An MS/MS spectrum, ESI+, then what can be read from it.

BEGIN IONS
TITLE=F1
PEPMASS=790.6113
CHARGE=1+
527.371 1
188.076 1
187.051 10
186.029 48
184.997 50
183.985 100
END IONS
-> No confident match or formula. Retention 21.0 min.

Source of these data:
Source: Homo sapiens
MS platform: LTQ Velos ETD
Material: blood plasma
Method: LC-MS/MS lipidomics positive mode
Clinical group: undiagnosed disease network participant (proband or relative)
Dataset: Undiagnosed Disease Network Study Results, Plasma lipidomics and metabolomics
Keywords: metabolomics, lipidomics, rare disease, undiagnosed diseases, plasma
